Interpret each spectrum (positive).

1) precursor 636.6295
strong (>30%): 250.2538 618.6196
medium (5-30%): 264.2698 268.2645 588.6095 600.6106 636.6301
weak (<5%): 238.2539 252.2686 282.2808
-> Ion formula C41H82NO3+; adduct and structure open. Eluted at 522 s.
Assigned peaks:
636.6301: C41H82NO3+ (precursor)
618.6196: C41H80NO2+ (H2O lost)
600.6106: C41H78NO+ (2 H2O lost)
588.6095: C40H78NO+ (CH4O2 lost)
282.2808: C18H36NO+
268.2645: C17H34NO+
264.2698: C18H34N+
250.2538: C17H32N+

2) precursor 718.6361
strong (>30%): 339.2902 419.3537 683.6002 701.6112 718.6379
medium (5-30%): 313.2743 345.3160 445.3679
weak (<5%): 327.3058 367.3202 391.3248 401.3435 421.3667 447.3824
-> Fragments are those of a diacylglycerol. Mass fits DG 18:1_24:3, C45H80O5, as [M+NH4]+. Eluted at 523 s.
Assigned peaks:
718.6379: C45H84NO5+ (precursor)
701.6112: C45H81O5+ (NH3 lost)
683.6002: C45H79O4+ (H2O + NH3 lost)
445.3679: C29H49O3+
419.3537: C27H47O3+
345.3160: C24H41O+
339.2902: C21H39O3+
313.2743: C19H37O3+

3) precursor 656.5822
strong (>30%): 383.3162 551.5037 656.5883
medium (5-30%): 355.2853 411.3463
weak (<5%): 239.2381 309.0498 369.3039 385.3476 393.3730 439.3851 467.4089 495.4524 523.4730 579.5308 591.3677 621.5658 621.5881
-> triacylglycerol; TG 36:0; C39H74O6; [M+NH4]+. Eluted at 530 s.
Assigned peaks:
656.5883: C39H78NO6+ (precursor)
551.5037: C35H67O4+
411.3463: C25H47O4+
393.3730: C26H49O2+
383.3162: C23H43O4+
355.2853: C21H39O4+

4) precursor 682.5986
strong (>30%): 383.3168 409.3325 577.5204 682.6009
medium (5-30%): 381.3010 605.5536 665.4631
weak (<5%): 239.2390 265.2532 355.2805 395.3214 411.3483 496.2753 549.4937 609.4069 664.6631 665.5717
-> C41H80NO6+; most likely C41H76O6 as [M+NH4]+. No structure assigned. Eluted at 533 s.
Assigned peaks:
682.6009: C41H80NO6+ (precursor)
605.5536: C39H73O4+ (C2H7NO2 lost)
577.5204: C37H69O4+
411.3483: C25H47O4+
409.3325: C25H45O4+
383.3168: C23H43O4+
381.3010: C23H41O4+

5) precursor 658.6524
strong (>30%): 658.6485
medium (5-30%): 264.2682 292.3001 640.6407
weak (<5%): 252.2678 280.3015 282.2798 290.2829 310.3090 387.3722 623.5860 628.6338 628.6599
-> Fragments are those of a ceramide. Mass fits Cer 44:2;O2, C44H85NO3, as [M+H-H2O]+. Eluted at 535 s.
Assigned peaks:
658.6485: C44H84NO2+ (precursor)
640.6407: C44H82NO+ (H2O lost)
310.3090: C20H40NO+
292.3001: C20H38N+
290.2829: C20H36N+
282.2798: C18H36NO+
280.3015: C19H38N+
264.2682: C18H34N+
252.2678: C17H34N+

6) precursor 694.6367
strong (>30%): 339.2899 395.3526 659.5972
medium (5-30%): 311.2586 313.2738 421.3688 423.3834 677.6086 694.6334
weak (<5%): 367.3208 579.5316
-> DG 18:1_22:1, C43H80O5, [M+NH4]+; diacylglycerol by its class-specific fragments. Eluted at 535 s.
Assigned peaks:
694.6334: C43H84NO5+ (precursor)
677.6086: C43H81O5+ (NH3 lost)
659.5972: C43H79O4+ (H2O + NH3 lost)
423.3834: C27H51O3+
421.3688: C27H49O3+
395.3526: C25H47O3+
339.2899: C21H39O3+
313.2738: C19H37O3+
311.2586: C19H35O3+

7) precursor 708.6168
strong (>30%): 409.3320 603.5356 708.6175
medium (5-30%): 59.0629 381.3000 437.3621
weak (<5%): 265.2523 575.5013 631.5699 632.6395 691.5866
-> Lipid: TG 40:2 (C43H78O6, [M+NH4]+). Eluted at 536 s.
Assigned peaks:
708.6175: C43H82NO6+ (precursor)
691.5866: C43H79O6+ (NH3 lost)
603.5356: C39H71O4+
437.3621: C27H49O4+
409.3320: C25H45O4+
381.3000: C23H41O4+

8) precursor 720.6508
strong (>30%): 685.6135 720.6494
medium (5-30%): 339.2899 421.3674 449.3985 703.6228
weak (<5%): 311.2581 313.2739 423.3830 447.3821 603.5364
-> [M+NH4]+ of DG 18:1_24:2, C45H82O5 (rule-based lipid annotation). Eluted at 541 s.
Assigned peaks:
720.6494: C45H86NO5+ (precursor)
703.6228: C45H83O5+ (NH3 lost)
685.6135: C45H81O4+ (H2O + NH3 lost)
449.3985: C29H53O3+
447.3821: C29H51O3+
421.3674: C27H49O3+
339.2899: C21H39O3+

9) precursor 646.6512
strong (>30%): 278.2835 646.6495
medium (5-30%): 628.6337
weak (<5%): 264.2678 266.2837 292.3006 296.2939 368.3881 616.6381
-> C43H84NO2+; most likely C43H85NO3 as [M+H-H2O]+. No structure assigned. Eluted at 543 s.
Assigned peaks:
646.6495: C43H84NO2+ (precursor)
616.6381: C42H82NO+ (CH2O lost)
296.2939: C19H38NO+
292.3006: C20H38N+
278.2835: C19H36N+
266.2837: C18H36N+
264.2678: C18H34N+

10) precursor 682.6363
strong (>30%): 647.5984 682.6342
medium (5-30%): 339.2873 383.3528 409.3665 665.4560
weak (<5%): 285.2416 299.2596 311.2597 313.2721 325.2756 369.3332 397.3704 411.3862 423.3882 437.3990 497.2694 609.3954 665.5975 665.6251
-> Tentative composition C42H84NO5+. Eluted at 546 s.
Assigned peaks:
682.6342: C42H84NO5+ (precursor)
647.5984: C42H79O4+ (H2O + NH3 lost)
409.3665: C26H49O3+
383.3528: C24H47O3+

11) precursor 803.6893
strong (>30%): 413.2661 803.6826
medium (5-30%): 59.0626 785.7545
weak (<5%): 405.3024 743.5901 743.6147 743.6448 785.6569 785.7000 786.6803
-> Ion formula C49H91N2O6+; adduct and structure open. Another ion of the same compound would help confirm this. Eluted at 562 s.
Assigned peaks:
803.6826: C49H91N2O6+ (precursor)
413.2661: C21H37N2O6+

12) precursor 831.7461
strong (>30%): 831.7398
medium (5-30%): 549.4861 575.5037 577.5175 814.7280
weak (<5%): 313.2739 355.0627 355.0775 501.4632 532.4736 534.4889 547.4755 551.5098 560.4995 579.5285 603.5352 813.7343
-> C53H99O6+; most likely C53H98O6 as [M+H]+. No structure assigned. Eluted at 562 s.
Assigned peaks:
831.7398: C53H99O6+ (precursor)
813.7343: C53H97O5+ (H2O lost)
603.5352: C39H71O4+
577.5175: C37H69O4+
575.5037: C37H67O4+
549.4861: C35H65O4+
313.2739: C19H37O3+

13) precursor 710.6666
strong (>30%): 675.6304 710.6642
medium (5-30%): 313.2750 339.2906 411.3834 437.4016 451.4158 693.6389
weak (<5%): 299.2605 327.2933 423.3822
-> C44H88NO5+; most likely C44H84O5 as [M+NH4]+. No structure assigned. Eluted at 566 s.
Assigned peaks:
710.6642: C44H88NO5+ (precursor)
693.6389: C44H85O5+ (NH3 lost)
675.6304: C44H83O4+ (H2O + NH3 lost)
451.4158: C29H55O3+
411.3834: C26H51O3+
339.2906: C21H39O3+
313.2750: C19H37O3+

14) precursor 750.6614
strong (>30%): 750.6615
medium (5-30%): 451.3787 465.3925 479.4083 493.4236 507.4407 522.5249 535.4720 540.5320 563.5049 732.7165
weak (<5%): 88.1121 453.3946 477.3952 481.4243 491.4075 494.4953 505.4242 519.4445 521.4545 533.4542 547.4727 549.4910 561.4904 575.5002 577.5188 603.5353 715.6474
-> Ion formula C46H88NO6+; adduct and structure open. Eluted at 566 s.
Assigned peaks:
750.6615: C46H88NO6+ (precursor)
715.6474: C46H85NO4+•
603.5353: C39H71O4+
577.5188: C37H69O4+
575.5002: C37H67O4+
563.5049: C36H67O4+
561.4904: C36H65O4+
547.4727: C35H63O4+
540.5320: C34H70NO3+
535.4720: C34H63O4+
533.4542: C34H61O4+
522.5249: C34H68NO2+
521.4545: C33H61O4+
507.4407: C32H59O4+
505.4242: C32H57O4+
494.4953: C32H64NO2+
493.4236: C31H57O4+
491.4075: C31H55O4+
481.4243: C30H57O4+
479.4083: C30H55O4+
477.3952: C30H53O4+
465.3925: C29H53O4+
453.3946: C28H53O4+
451.3787: C28H51O4+

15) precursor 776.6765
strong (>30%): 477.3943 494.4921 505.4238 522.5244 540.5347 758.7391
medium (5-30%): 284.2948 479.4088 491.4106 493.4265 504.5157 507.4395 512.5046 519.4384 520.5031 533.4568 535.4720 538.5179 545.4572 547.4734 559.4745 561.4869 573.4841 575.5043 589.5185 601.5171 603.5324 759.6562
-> Ion formula C48H90NO6+; adduct and structure open. Eluted at 568 s.
Assigned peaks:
603.5324: C39H71O4+
601.5171: C39H69O4+
589.5185: C38H69O4+
575.5043: C37H67O4+
561.4869: C36H65O4+
559.4745: C36H63O4+
547.4734: C35H63O4+
545.4572: C35H61O4+
540.5347: C34H70NO3+
538.5179: C34H68NO3+
535.4720: C34H63O4+
533.4568: C34H61O4+
522.5244: C34H68NO2+
519.4384: C33H59O4+
512.5046: C32H66NO3+
507.4395: C32H59O4+
505.4238: C32H57O4+
504.5157: C34H66NO+
494.4921: C32H64NO2+
493.4265: C31H57O4+
491.4106: C31H55O4+
479.4088: C30H55O4+
477.3943: C30H53O4+
284.2948: C18H38NO+

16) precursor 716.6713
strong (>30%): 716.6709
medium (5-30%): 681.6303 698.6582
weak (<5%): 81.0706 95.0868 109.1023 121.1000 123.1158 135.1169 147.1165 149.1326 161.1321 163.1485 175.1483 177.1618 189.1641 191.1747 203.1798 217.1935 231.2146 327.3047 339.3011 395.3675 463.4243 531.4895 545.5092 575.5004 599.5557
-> Best formula C50H85NO as [M+H]+; not identified further. Eluted at 571 s.
Assigned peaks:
716.6709: C50H86NO+ (precursor)
698.6582: C50H84N+ (H2O lost)
681.6303: C50H81+ (H2O + NH3 lost)
599.5557: C44H71+
545.5092: C40H65+
531.4895: C39H63+
395.3675: C29H47+
327.3047: C24H39+
203.1798: C15H23+
189.1641: C14H21+
175.1483: C13H19+
163.1485: C12H19+
161.1321: C12H17+
149.1326: C11H17+
147.1165: C11H15+
135.1169: C10H15+
81.0706: C6H9+

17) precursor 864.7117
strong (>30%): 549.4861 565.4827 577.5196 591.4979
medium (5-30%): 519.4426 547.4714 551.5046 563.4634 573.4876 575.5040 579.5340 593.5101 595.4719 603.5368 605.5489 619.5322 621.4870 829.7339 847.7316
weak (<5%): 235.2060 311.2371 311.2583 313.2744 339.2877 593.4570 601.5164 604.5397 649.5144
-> [M+NH4]+ of TG 52:8, C55H90O6 (rule-based lipid annotation). Sum composition; the individual chains are not resolved. Eluted at 577 s.
Assigned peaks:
621.4870: C41H65O4+
605.5489: C39H73O4+
603.5368: C39H71O4+
595.4719: C39H63O4+
593.4570: C39H61O4+
591.4979: C37H67O5+
579.5340: C37H71O4+
577.5196: C37H69O4+
575.5040: C37H67O4+
573.4876: C37H65O4+
565.4827: C35H65O5+
551.5046: C35H67O4+
549.4861: C35H65O4+
547.4714: C35H63O4+
519.4426: C33H59O4+

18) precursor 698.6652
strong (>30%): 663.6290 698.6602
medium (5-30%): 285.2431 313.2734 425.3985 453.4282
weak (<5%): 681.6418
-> Fragments are those of a diacylglycerol. Mass fits DG 40:0, C43H84O5, as [M+NH4]+. Eluted at 578 s.
Assigned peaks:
698.6602: C43H88NO5+ (precursor)
681.6418: C43H85O5+ (NH3 lost)
663.6290: C43H83O4+ (H2O + NH3 lost)
453.4282: C29H57O3+
425.3985: C27H53O3+
313.2734: C19H37O3+
285.2431: C17H33O3+

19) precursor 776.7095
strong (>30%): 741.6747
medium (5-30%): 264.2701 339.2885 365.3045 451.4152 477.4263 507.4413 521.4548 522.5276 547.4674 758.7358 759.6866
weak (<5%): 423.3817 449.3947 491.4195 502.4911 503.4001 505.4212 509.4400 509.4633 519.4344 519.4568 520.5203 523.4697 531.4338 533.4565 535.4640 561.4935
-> C49H94NO5+; most likely C49H90O5 as [M+NH4]+. No structure assigned. Likely class: Glycerolipids. Eluted at 581 s.
Assigned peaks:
759.6866: C49H91O5+ (NH3 lost)
741.6747: C49H89O4+ (H2O + NH3 lost)
533.4565: C34H61O4+
521.4548: C33H61O4+
507.4413: C32H59O4+
451.4152: C29H55O3+
365.3045: C23H41O3+
339.2885: C21H39O3+
264.2701: C18H34N+

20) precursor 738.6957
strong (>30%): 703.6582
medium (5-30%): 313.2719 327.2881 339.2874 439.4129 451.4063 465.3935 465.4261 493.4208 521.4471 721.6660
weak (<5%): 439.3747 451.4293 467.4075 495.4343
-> C46H92NO5+; most likely C46H88O5 as [M+NH4]+. No structure assigned. Likely class: Glycerolipids. Eluted at 583 s.
Assigned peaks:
703.6582: C46H87O4+ (H2O + NH3 lost)
467.4075: C29H55O4+
439.4129: C28H55O3+
339.2874: C21H39O3+
327.2881: C20H39O3+
313.2719: C19H37O3+

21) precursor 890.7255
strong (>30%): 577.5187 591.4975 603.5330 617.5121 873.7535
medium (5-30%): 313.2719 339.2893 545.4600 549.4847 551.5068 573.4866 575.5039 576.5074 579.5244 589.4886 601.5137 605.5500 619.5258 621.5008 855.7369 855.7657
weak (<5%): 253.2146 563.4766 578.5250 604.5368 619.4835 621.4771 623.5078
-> C57H96NO6+; most likely C57H92O6 as [M+NH4]+. No structure assigned. Eluted at 587 s.
Assigned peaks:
617.5121: C39H69O5+
605.5500: C39H73O4+
603.5330: C39H71O4+
591.4975: C37H67O5+
577.5187: C37H69O4+
575.5039: C37H67O4+
573.4866: C37H65O4+
549.4847: C35H65O4+
545.4600: C38H59NO+•
339.2893: C21H39O3+

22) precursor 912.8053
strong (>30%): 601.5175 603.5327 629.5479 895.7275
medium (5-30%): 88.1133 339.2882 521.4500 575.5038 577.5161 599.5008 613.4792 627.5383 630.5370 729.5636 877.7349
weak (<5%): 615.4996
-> Ion formula C58H106NO6+; adduct and structure open. Eluted at 587 s.
Assigned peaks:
629.5479: C41H73O4+
627.5383: C41H71O4+
615.4996: C39H67O5+
613.4792: C39H65O5+
603.5327: C39H71O4+
601.5175: C39H69O4+
599.5008: C39H67O4+
577.5161: C37H69O4+
575.5038: C37H67O4+
339.2882: C21H39O3+

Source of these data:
Organism or sample type: Homo sapiens
This injection: strain: HuH-7_Lok; genotype: non-targeting shRNA control; material: HuH-7_Lok liver cell line cells; medium: delipidated serum DMEM; treatment: BSA-oleate; dose: 200 µM oleate for 24 h
Data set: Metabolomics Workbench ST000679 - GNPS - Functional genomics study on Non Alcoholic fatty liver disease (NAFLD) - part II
Tags: Metabolomics Workbench, ST000679, MS analysis
